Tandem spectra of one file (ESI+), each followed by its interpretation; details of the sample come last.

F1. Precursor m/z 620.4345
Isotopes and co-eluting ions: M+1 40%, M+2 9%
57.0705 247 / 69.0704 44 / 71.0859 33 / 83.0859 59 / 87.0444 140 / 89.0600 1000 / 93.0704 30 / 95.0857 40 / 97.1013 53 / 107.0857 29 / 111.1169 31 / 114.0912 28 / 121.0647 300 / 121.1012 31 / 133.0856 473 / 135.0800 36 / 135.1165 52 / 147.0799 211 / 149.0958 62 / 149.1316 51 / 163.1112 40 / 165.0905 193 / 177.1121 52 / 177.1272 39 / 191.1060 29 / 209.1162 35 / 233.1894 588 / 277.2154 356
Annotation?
Level 3: related to the [M+NH4]+ ion of Nonoxynol-9, CCCCCCCCCc1ccc(OCCOCCOCCOCCOCCOCCOCCOCCOCCO)cc1, with -CH2 (-14.0157 Da). Likely C32H58O10, observed as [M+NH4]+. Most simply one CH2 fewer (demethylated form or lower homolog), position undetermined. The formula is firmer than the structure. Retention time: 1.5 min. CE 35.
Fragment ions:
  m/z 57.0705 C4H9+
  m/z 71.0859 C5H11+
  m/z 87.0444 C4H7O2+
  m/z 89.0600 C4H9O2+
  m/z 93.0704 C7H9+
  m/z 121.0647 C8H9O+
  m/z 133.0856 C6H13O3+
  m/z 135.0800 C9H11O+
  m/z 147.0799 C10H11O+
  m/z 149.0958 C10H13O+
  m/z 163.1112 C11H15O+
  m/z 165.0905 C10H13O2+
  m/z 177.1121 C8H17O4+
  m/z 191.1060 C12H15O2+
  m/z 209.1162 C12H17O3+
  m/z 233.1894 C16H25O+
  m/z 277.2154 C18H29O2+

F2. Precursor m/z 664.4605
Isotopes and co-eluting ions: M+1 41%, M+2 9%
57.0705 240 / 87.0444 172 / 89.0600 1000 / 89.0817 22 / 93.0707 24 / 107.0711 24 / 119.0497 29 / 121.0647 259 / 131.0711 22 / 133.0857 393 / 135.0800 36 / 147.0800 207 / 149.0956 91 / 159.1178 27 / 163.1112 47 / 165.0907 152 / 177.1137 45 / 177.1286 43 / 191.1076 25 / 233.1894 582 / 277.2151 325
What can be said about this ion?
C34H66NO11+; most likely C34H62O11 as [M+NH4]+. No structure assigned. Estimated probability 0.98. Retention time: 1.6 min. CE 35.
Fragment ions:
  m/z 57.0705 C4H9+
  m/z 87.0444 C4H7O2+
  m/z 89.0600 C4H9O2+
  m/z 121.0647 C8H9O+
  m/z 133.0857 C6H13O3+
  m/z 147.0800 C10H11O+
  m/z 149.0956 C10H13O+
  m/z 163.1112 C11H15O+
  m/z 165.0907 C10H13O2+
  m/z 233.1894 C16H25O+
  m/z 277.2151 C18H29O2+
Structure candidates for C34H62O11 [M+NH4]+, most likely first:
  Oxtoxynol-10, CC(C)(C)CC(C)(C)c1ccc(OCCOCCOCCOCCOCCOCCOCCOCCOCCOCCO)cc1 0.48
  CCCCCCCCc1ccc(OCCOCCOCCOCCOCCOCCOCCOCCOCCOCCO)cc1 0.10
  other 0.42

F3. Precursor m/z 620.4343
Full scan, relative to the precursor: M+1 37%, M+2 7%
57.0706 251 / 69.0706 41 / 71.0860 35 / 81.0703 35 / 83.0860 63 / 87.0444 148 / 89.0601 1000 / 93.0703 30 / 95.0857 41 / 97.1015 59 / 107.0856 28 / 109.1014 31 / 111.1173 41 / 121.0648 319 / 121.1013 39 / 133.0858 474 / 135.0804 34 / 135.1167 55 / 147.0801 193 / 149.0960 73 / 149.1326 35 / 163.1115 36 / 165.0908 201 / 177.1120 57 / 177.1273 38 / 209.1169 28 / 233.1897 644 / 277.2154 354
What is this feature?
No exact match. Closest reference: Nonoxynol-9, CCCCCCCCCc1ccc(OCCOCCOCCOCCOCCOCCOCCOCCOCCO)cc1 ([M+NH4]+ 634.4525), shifted by -14.0157 (-CH2). That gives C32H58O10 ([M+NH4]+). The formula is firmer than the structure. Retention time: 1.9 min. CE 35.
Fragment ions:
  m/z 57.0706 C4H9+
  m/z 71.0860 C5H11+
  m/z 87.0444 C4H7O2+
  m/z 89.0601 C4H9O2+
  m/z 93.0703 C7H9+
  m/z 121.0648 C8H9O+
  m/z 133.0858 C6H13O3+
  m/z 135.0804 C9H11O+
  m/z 147.0801 C10H11O+
  m/z 149.0960 C10H13O+
  m/z 163.1115 C11H15O+
  m/z 165.0908 C10H13O2+
  m/z 177.1120 C8H17O4+
  m/z 209.1169 C12H17O3+
  m/z 233.1897 C16H25O+
  m/z 277.2154 C18H29O2+

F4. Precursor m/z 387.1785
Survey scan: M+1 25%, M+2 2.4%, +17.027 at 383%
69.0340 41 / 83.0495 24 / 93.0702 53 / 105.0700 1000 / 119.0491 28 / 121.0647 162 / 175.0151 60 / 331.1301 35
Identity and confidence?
C22H27O6+; most likely C22H26O6 as [M+H]+. No structure assigned. Estimated probability 0.90. Retention time: 2.0 min. CE 35.
Fragment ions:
  m/z 69.0340 C4H5O+
  m/z 93.0702 C7H9+
  m/z 105.0700 C8H9+
  m/z 121.0647 C8H9O+
Structure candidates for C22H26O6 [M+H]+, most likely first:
  Cc1ccc(C2OC3COC(c4ccc(C)cc4)OC3C(C(O)CO)O2)cc1 0.51
  Cc1ccc(C2OCC(C3OC(c4ccc(C)cc4)OC3C(O)CO)O2)cc1 0.05
  Cc1ccc(C2OCC(C(O)C(O)C3COC(c4ccc(C)cc4)O3)O2)cc1 0.04
  other 0.40

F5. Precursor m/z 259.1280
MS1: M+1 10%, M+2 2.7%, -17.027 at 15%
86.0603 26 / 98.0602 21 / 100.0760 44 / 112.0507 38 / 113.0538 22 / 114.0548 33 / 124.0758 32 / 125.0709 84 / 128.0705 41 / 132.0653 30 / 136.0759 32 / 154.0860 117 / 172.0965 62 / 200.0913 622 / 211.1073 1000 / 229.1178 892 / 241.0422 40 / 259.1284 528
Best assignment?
Ion formula probably C11H19N2O5+. Estimated probability 0.83. Retention time: 3.4 min. CE 35.
Fragment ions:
  m/z 100.0760 C5H10NO+
  m/z 125.0709 C6H9N2O+
  m/z 128.0705 C6H10NO2+
  m/z 154.0860 C8H12NO2+
  m/z 172.0965 C8H14NO3+
  m/z 200.0913 C9H14NO4+
  m/z 211.1073 C10H15N2O3+
  m/z 229.1178 C10H17N2O4+
  m/z 259.1284 precursor

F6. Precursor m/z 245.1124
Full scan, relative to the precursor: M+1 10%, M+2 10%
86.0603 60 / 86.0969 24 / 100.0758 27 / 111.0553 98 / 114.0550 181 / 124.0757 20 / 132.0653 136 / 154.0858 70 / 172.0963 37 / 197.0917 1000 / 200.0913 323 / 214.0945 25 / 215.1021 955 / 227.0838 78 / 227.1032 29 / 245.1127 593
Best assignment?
Ion formula probably C10H17N2O5+. Estimated probability 0.78. Retention time: 3.5 min. CE 35.
Fragment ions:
  m/z 86.0603 C4H8NO+
  m/z 111.0553 C5H7N2O+
  m/z 114.0550 C5H8NO2+
  m/z 132.0653 C5H10NO3+
  m/z 154.0858 C8H12NO2+
  m/z 197.0917 C9H13N2O3+
  m/z 200.0913 C9H14NO4+
  m/z 215.1021 C9H15N2O4+
  m/z 245.1127 precursor

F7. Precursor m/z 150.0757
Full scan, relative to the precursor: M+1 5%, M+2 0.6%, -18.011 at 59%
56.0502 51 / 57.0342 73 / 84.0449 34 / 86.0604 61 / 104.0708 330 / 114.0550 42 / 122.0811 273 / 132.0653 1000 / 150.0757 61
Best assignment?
C5H12NO4+; most likely C5H11NO4 as [M+H]+. No structure assigned. Likely class: Carboxylic acids and derivatives. Estimated probability 0.98. Retention time: 4.2 min. CE 35.
Fragment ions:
  m/z 56.0502 C3H6N+
  m/z 57.0342 C3H5O+
  m/z 86.0604 C4H8NO+
  m/z 104.0708 C4H10NO2+
  m/z 114.0550 C5H8NO2+
  m/z 122.0811 C4H12NO3+
  m/z 132.0653 C5H10NO3+
  m/z 150.0757 precursor
Structure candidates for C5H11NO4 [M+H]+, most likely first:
  N-[1,3-dihydroxy-2-(hydroxymethyl)propan-2-yl]formamide, O=CNC(CO)(CO)CO 0.48
  N-(2,3,4-trihydroxybutyl)formamide, O=CNCC(O)C(O)CO 0.10
  other 0.42

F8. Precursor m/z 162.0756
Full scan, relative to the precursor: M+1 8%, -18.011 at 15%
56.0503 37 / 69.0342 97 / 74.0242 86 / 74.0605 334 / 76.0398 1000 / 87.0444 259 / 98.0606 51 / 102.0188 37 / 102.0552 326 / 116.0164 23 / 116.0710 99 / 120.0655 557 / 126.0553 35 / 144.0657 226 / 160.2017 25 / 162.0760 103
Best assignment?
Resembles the [M+H]+ spectrum of 3-hydroxybutyroyl homoserine (CC(O)CC(=O)NC(CCO)C(=O)O, m/z 206.1023); the precursor differs by -C2H4O. Likely C6H11NO4, observed as [M+H]+. The link is tentative. Retention time: 4.3 min. CE 35.
Fragment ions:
  m/z 56.0503 C3H6N+
  m/z 69.0342 C4H5O+
  m/z 74.0242 C2H4NO2+
  m/z 74.0605 C3H8NO+
  m/z 76.0398 C2H6NO2+
  m/z 87.0444 C4H7O2+
  m/z 98.0606 C5H8NO+
  m/z 102.0188 C3H4NO3+
  m/z 102.0552 C4H8NO2+
  m/z 116.0710 C5H10NO2+
  m/z 120.0655 C4H10NO3+
  m/z 126.0553 C6H8NO2+
  m/z 144.0657 C6H10NO3+
  m/z 162.0760 precursor

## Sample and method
Species: Mus musculus
Acquired on: Thermo Q Exactive Orbitrap
Preparation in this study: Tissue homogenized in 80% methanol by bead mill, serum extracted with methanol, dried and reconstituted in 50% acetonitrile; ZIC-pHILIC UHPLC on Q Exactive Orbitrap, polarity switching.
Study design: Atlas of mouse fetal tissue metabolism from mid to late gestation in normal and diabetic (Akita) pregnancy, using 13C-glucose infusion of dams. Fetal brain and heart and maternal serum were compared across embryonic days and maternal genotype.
Health: diabetic pregnancy (hyperglycemic)
Material: maternal serum
Treatment: 13C-glucose infusion of dam for 3 hours
Time: embryonic day 12
Genotype: Akita diabetic dam
Dataset: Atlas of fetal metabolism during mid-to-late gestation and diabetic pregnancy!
